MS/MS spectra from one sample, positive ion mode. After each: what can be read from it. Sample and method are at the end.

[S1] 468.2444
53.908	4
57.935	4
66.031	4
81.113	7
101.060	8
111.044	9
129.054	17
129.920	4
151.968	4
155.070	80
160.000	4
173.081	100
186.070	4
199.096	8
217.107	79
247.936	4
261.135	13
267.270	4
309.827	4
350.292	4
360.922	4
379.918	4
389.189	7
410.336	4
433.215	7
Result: Ion C20H38NO11+, likely [M+NH4]+ of C20H34O11; structure open. Likely class: Carboxylic acids and derivatives. Estimated probability 0.92. Retention time: 9.2 min.
Structure candidates for C20H34O11 [M+NH4]+, most likely first: O=C(O)CCCCC(=O)OCCOCCOCCOCCOC(=O)CCCCC(=O)O (7%) | O=C(CCCCC(=O)OCCOCCOC(=O)CCCCC(=O)OCCO)OCCO (in silico) (5%) | not listed (88%)
Fragment ions: 101.060 C5H9O2+ | 111.044 C6H7O2+ | 129.054 C6H9O3+ | 155.070 C8H11O3+ | 173.081 C8H13O4+ | 199.096 C10H15O4+ | 217.107 C10H17O5+

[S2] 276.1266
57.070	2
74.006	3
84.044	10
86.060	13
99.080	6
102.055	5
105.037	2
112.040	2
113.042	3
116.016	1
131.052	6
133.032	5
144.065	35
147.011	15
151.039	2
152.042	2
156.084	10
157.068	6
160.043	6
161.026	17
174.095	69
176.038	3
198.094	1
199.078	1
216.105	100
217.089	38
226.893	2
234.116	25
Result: Ion C12H22NO4S+, likely [M+H]+ of C12H21NO4S; structure open. Likely class: Carboxylic acids and derivatives. Estimated probability 0.95. Retention time: 9.1 min.
Fragment ions: 84.044 C4H6NO+ | 86.060 C4H8NO+ | 99.080 C6H11O+ | 102.055 C4H8NO2+ | 131.052 C6H11OS+ | 133.032 C5H9O2S+ | 144.065 C6H10NO3+ | 147.011 C5H7O3S+ | 156.084 C8H14NS+ | 157.068 C8H13OS+ | 160.043 C6H10NO2S+ | 161.026 C6H9O3S+ | 174.095 C8H16NOS+ | 216.105 C10H18NO2S+ (C2H4O2 lost) | 217.089 C10H17O3S+ (C2H5NO lost) | 234.116 C10H20NO3S+ (C2H2O lost)

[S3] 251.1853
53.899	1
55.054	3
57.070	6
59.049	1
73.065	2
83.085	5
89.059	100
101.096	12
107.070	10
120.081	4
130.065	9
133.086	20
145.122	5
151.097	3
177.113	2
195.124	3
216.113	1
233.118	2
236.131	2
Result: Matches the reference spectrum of Tetraethyleneglycol monobutyl ether. Formula C12H26O5, ion [M+H]+, structure CCCCOCCOCCOCCOCCO. No standard was run, so an isomer is possible. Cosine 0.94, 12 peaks. Retention time: 8.5 min.
Fragment ions: 55.054 C4H7+ | 57.070 C4H9+ from *CCCC | 59.049 C3H7O+ | 73.065 C4H9O+ from *OCCCC | 83.085 C6H11+ | 89.059 C4H9O2+ from *CCOCCO | 101.096 C6H13O+ from *CCOCCCC | 107.070 C4H11O3+ from *OCCOCCO | 133.086 C6H13O3+ from *CCOCCOCCO | 145.122 C8H17O2+ from *CCOCCOCCCC | 151.097 C6H15O4+ from *OCCOCCOCCO

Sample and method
MS platform: Q Exactive
Run type: blank
Dataset: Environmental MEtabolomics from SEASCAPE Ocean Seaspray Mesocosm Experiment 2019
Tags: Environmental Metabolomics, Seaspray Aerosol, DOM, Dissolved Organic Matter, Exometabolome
